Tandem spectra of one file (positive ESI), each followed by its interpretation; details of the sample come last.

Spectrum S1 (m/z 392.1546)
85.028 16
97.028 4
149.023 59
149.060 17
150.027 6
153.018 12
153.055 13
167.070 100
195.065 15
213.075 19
Likely formula C16H22O10 ([M+NH4]+, ion C16H26NO10+). Retention 3.8 min.
Assigned peaks: 213.075 C10H13O5+ | 195.065 C10H11O4+ | 167.070 C9H11O3+ | 153.055 C8H9O3+ | 153.018 C7H5O4+ | 149.060 C9H9O2+ | 149.023 C8H5O3+ | 97.028 C5H5O2+ | 85.028 C4H5O2+

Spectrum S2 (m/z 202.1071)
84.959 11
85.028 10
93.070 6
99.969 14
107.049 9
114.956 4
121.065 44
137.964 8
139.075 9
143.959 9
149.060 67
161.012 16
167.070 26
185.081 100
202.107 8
Composition C9H16NO4+; not identified further. Retention 3.4 min.
Assigned peaks: 202.107 precursor | 185.081 C9H13O4+ (NH3 lost) | 167.070 C9H11O3+ (H2O + NH3 lost) | 149.060 C9H9O2+ (2 H2O + NH3 lost) | 139.075 C8H11O2+ (CH5NO2 lost) | 121.065 C8H9O+ (CH7NO3 lost) | 107.049 C7H7O+ (C2H9NO3 lost) | 93.070 C7H9+ | 85.028 C4H5O2+

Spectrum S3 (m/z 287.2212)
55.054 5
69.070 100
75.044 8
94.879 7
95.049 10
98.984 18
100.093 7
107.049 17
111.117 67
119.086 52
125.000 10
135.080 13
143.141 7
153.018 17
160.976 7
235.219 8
2,2,4-Trimethyl-1,3-pentadienol diisobutyrate, CC(C)C(=O)OCC(C)(C)C(OC(=O)C(C)C)C(C)C; C16H30O4, [M+H]+. No standard was run. Likely class: Carboxylic acids and derivatives. Retention 3.3 min.
Assigned peaks: 135.080 C9H11O+ | 119.086 C9H11+ | 111.117 C8H15+ | 107.049 C7H7O+ | 95.049 C6H7O+ | 75.044 C3H7O2+ | 69.070 C5H9+ | 55.054 C4H7+
Candidates for C16H30O4 [M+H]+, with the chance of each: 2,2,4-Trimethyl-1,3-pentadienol diisobutyrate, CC(C)C(=O)OCC(C)(C)C(OC(=O)C(C)C)C(C)C (0.93) | none of these (0.07)

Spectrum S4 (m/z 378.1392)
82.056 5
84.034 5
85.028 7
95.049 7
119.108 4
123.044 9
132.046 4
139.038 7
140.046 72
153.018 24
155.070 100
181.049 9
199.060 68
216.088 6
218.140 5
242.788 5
Glucosyringic acid, COc1cc(C(=O)O)cc(OC)c1OC1OC(CO)C(O)C(O)C1O or a close isomer (C15H20O10, [M+NH4]+). Likely class: Tannins. Retention 3.5 min.
Assigned peaks: 199.060 C9H11O5+ | 181.049 C9H9O4+ | 155.070 C8H11O3+ | 153.018 C7H5O4+ | 140.046 C7H8O3+• | 123.044 C7H7O2+ | 95.049 C6H7O+ | 85.028 C4H5O2+
Candidates for C15H20O10 [M+NH4]+, with the chance of each: Glucosyringic acid, COc1cc(C(=O)O)cc(OC)c1OC1OC(CO)C(O)C(O)C1O (0.39) | Benzoic acid + 1O, 2MeO, O-Hex, COc1cc(C(=O)OC2OC(CO)C(O)C(O)C2O)cc(OC)c1O (0.12) | none of these (0.49)

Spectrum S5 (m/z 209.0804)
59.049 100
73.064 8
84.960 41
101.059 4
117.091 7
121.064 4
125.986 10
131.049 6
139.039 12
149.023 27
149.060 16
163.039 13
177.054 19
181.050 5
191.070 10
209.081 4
Composition C11H13O4+; not identified further. Retention 3.7 min.
Assigned peaks: 209.081 precursor | 191.070 C11H11O3+ (H2O lost) | 181.050 C9H9O4+ (C2H4 lost) | 177.054 C10H9O3+ (CH4O lost) | 163.039 C9H7O3+ (C2H6O lost) | 149.060 C9H9O2+ (C2H4O2 lost) | 149.023 C8H5O3+ (C3H8O lost) | 139.039 C7H7O3+ (C4H6O lost) | 131.049 C9H7O+ (C2H6O3 lost) | 121.064 C8H9O+ (C3H4O3 lost) | 101.059 C5H9O2+ | 73.064 C4H9O+ | 59.049 C3H7O+
Candidates for C11H12O4 [M+H]+, with the chance of each: Sinapaldehyde, COc1cc(C=CC=O)cc(OC)c1O (0.19) | Methyl ferulate, COC(=O)C=Cc1ccc(O)c(OC)c1 (0.06) | none of these (0.75)

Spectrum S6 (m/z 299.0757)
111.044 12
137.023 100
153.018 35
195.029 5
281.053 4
Ion formula probably C13H15O8+. Retention 3.8 min.
Assigned peaks: 195.029 C9H7O5+ | 153.018 C7H5O4+ | 137.023 C7H5O3+ | 111.044 C6H7O2+

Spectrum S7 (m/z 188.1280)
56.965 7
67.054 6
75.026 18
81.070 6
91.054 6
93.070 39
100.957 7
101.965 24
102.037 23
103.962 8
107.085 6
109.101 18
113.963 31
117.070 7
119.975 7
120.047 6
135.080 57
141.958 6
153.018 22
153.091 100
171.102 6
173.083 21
Composition C9H18NO3+; not identified further. Retention 3.4 min.
Assigned peaks: 171.102 C9H15O3+ (NH3 lost) | 153.091 C9H13O2+ (H2O + NH3 lost) | 135.080 C9H11O+ (2 H2O + NH3 lost) | 117.070 C9H9+ (H9NO3 lost) | 109.101 C8H13+ (CH5NO3 lost) | 107.085 C8H11+ (CH7NO3 lost) | 93.070 C7H9+ (C2H9NO3 lost) | 91.054 C7H7+ (C2H11NO3 lost) | 81.070 C6H9+ | 67.054 C5H7+

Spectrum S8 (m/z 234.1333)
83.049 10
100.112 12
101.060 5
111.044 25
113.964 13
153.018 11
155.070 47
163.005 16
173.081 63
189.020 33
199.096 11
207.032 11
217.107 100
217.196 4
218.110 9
Composition C10H20NO5+; not identified further. Retention 3.3 min.
Assigned peaks: 217.107 C10H17O5+ (NH3 lost) | 199.096 C10H15O4+ (H2O + NH3 lost) | 173.081 C8H13O4+ (C2H7NO lost) | 155.070 C8H11O3+ (C2H9NO2 lost) | 111.044 C6H7O2+ | 101.060 C5H9O2+ | 83.049 C5H7O+

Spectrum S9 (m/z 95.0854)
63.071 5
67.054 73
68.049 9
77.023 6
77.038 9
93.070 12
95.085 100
Composition C7H11+; not identified further. Possibly formed in the source. Retention 3.5 min.
Assigned peaks: 95.085 precursor | 67.054 C5H7+ (C2H4 lost)

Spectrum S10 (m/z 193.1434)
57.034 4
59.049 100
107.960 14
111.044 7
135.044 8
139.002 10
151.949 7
Likely formula C9H20O4 ([M+H]+, ion C9H21O4+). Likely class: Organooxygen compounds. Retention 3.4 min.
Assigned peaks: 59.049 C3H7O+ | 57.034 C3H5O+
Candidates for C9H20O4 [M+H]+, with the chance of each: 2-[2-(2-hydroxypropoxy)propoxy]propan-1-ol, CC(O)COC(C)COC(C)CO (0.26) | 3-[3-(3-hydroxypropoxy)propoxy]propan-1-ol, OCCCOCCCOCCCO (0.03) | none of these (0.71)

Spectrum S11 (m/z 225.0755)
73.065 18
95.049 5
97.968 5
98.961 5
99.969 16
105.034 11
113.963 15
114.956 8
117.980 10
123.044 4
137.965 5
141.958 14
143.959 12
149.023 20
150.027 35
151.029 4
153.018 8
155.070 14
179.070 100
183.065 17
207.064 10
Likely formula C11H12O5 ([M+H]+, ion C11H13O5+). Retention 3.1 min.
Assigned peaks: 207.064 C11H11O4+ (H2O lost) | 183.065 C9H11O4+ (C2H2O lost) | 179.070 C10H11O3+ (CH2O2 lost) | 155.070 C8H11O3+ (C3H2O2 lost) | 153.018 C7H5O4+ (C4H8O lost) | 149.023 C8H5O3+ (C3H8O2 lost) | 123.044 C7H7O2+ | 105.034 C7H5O+ | 95.049 C6H7O+ | 73.065 C4H9O+

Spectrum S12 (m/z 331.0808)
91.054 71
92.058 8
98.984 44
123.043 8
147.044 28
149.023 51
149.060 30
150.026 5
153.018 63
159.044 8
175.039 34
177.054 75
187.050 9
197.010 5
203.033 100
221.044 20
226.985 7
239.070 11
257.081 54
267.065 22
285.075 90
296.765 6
Composition C17H15O7+; not identified further. Retention 3.3 min.
Assigned peaks: 285.075 C16H13O5+ (CH2O2 lost) | 267.065 C16H11O4+ (CH2O2 + H2O lost) | 257.081 C15H13O4+ (C2H2O3 lost) | 239.070 C15H11O3+ (C2H4O4 lost) | 221.044 C11H9O5+ | 203.033 C11H7O4+ | 177.054 C10H9O3+ | 175.039 C10H7O3+ | 159.044 C10H7O2+ | 153.018 C7H5O4+ | 149.060 C9H9O2+ | 149.023 C8H5O3+ | 147.044 C9H7O2+ | 123.043 C7H7O2+ | 91.054 C7H7+

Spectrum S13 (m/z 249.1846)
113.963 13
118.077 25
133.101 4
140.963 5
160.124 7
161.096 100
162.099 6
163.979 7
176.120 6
Composition C16H25O2+; not identified further. Likely class: Organooxygen compounds. Possibly formed in the source. Retention 3.8 min.
Assigned peaks: 161.096 C11H13O+ (C5H12O lost) | 133.101 C10H13+ | 118.077 C9H10+•

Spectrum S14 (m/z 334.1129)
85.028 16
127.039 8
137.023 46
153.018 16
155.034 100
Composition C13H20NO9+; not identified further. Retention 3.3 min.
Assigned peaks: 155.034 C7H7O4+ | 153.018 C7H5O4+ | 137.023 C7H5O3+ | 127.039 C6H7O3+ | 85.028 C4H5O2+

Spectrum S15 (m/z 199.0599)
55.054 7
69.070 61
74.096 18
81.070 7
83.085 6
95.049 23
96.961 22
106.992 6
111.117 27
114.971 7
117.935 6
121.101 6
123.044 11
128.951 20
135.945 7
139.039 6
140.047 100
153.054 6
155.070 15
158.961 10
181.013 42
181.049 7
Likely formula C9H10O5 ([M+H]+, ion C9H11O5+). Retention 3.6 min.
Assigned peaks: 181.049 C9H9O4+ (H2O lost) | 155.070 C8H11O3+ (CO2 lost) | 153.054 C8H9O3+ (CH2O2 lost) | 140.047 C7H8O3+• | 139.039 C7H7O3+ (C2H4O2 lost) | 123.044 C7H7O2+ (C2H4O3 lost) | 95.049 C6H7O+ | 83.085 C6H11+ | 81.070 C6H9+ | 69.070 C5H9+ | 55.054 C4H7+
Candidates for C9H10O5 [M+H]+, with the chance of each: Syringic acid, COc1cc(C(=O)O)cc(OC)c1O (0.16) | 3-Hydroxy-4,5-dimethoxybenzoic acid, COc1cc(C(=O)O)cc(O)c1OC (0.14) | none of these (0.70)

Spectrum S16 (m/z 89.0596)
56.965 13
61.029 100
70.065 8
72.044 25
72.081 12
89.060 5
Composition C4H9O2+; not identified further. Possibly formed in the source. Retention 3.1 min.
Assigned peaks: 89.060 precursor | 61.029 C2H5O2+ (C2H4 lost)

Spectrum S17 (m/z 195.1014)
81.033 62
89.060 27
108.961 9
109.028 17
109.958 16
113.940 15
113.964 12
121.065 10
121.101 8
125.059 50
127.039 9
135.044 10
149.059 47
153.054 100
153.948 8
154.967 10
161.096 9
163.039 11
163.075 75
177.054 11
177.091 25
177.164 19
Likely formula C11H14O3 ([M+H]+, ion C11H15O3+). Retention 3.2 min.
Assigned peaks: 177.091 C11H13O2+ (H2O lost) | 163.075 C10H11O2+ (CH4O lost) | 153.054 C8H9O3+ (C3H6 lost) | 149.059 C9H9O2+ (C2H6O lost) | 135.044 C8H7O2+ (C3H8O lost) | 127.039 C6H7O3+ (C5H8 lost) | 125.059 C7H9O2+ (C4H6O lost) | 121.101 C9H13+ (C2H2O3 lost) | 121.065 C8H9O+ (C3H6O2 lost) | 109.028 C6H5O2+ (C5H10O lost) | 81.033 C5H5O+

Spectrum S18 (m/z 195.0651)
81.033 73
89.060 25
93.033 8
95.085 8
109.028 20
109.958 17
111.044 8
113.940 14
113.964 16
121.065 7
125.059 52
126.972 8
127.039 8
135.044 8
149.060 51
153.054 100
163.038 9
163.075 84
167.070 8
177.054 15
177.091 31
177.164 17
Composition C10H11O4+; not identified further. Possibly formed in the source. Retention 3.1 min.
Assigned peaks: 177.054 C10H9O3+ (H2O lost) | 167.070 C9H11O3+ (CO lost) | 163.038 C9H7O3+ (CH4O lost) | 153.054 C8H9O3+ (C2H2O lost) | 149.060 C9H9O2+ (CH2O2 lost) | 135.044 C8H7O2+ (C2H4O2 lost) | 127.039 C6H7O3+ (C4H4O lost) | 125.059 C7H9O2+ (C3H2O2 lost) | 121.065 C8H9O+ (C2H2O3 lost) | 111.044 C6H7O2+ (C4H4O2 lost) | 109.028 C6H5O2+ (C4H6O2 lost) | 95.085 C7H11+ (C3O4 lost) | 93.033 C6H5O+ | 81.033 C5H5O+

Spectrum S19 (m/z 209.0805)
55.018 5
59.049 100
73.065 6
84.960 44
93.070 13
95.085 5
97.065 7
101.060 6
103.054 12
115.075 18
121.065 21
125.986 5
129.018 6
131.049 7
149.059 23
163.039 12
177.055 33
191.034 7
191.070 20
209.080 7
Composition C11H13O4+; not identified further. Retention 3.4 min.
Assigned peaks: 209.080 precursor | 191.070 C11H11O3+ (H2O lost) | 177.055 C10H9O3+ (CH4O lost) | 163.039 C9H7O3+ (C2H6O lost) | 149.059 C9H9O2+ (C2H4O2 lost) | 131.049 C9H7O+ (C2H6O3 lost) | 129.018 C5H5O4+ (C6H8 lost) | 121.065 C8H9O+ (C3H4O3 lost) | 103.054 C8H7+ | 101.060 C5H9O2+ | 97.065 C6H9O+ | 95.085 C7H11+ | 93.070 C7H9+ | 73.065 C4H9O+ | 59.049 C3H7O+ | 55.018 C3H3O+
Candidates for C11H12O4 [M+H]+, with the chance of each: Sinapaldehyde, COc1cc(C=CC=O)cc(OC)c1O (0.19) | Methyl ferulate, COC(=O)C=Cc1ccc(O)c(OC)c1 (0.06) | none of these (0.75)

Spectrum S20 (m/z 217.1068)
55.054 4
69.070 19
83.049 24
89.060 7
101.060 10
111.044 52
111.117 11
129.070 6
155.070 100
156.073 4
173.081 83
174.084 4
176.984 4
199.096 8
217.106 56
Composition C10H17O5+; not identified further. Retention 3.2 min.
Assigned peaks: 217.106 precursor | 199.096 C10H15O4+ (H2O lost) | 173.081 C8H13O4+ (C2H4O lost) | 155.070 C8H11O3+ (C2H6O2 lost) | 111.117 C8H15+ | 111.044 C6H7O2+ | 101.060 C5H9O2+ | 89.060 C4H9O2+ | 83.049 C5H7O+ | 69.070 C5H9+ | 55.054 C4H7+

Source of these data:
Organisms in the study include: Aspergillaceae sp., Meruliaceae sp.
Acquired on: Q Exactive Plus
Preparation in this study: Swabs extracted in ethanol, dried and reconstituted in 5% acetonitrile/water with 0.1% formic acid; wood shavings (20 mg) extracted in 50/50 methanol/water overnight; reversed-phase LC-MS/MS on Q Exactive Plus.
Material: unwetted wood shavings
Extract: 50/50 methanol/water
Study: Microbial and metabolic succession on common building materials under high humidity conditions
Tags: metabolomics, built environment, wood
Repository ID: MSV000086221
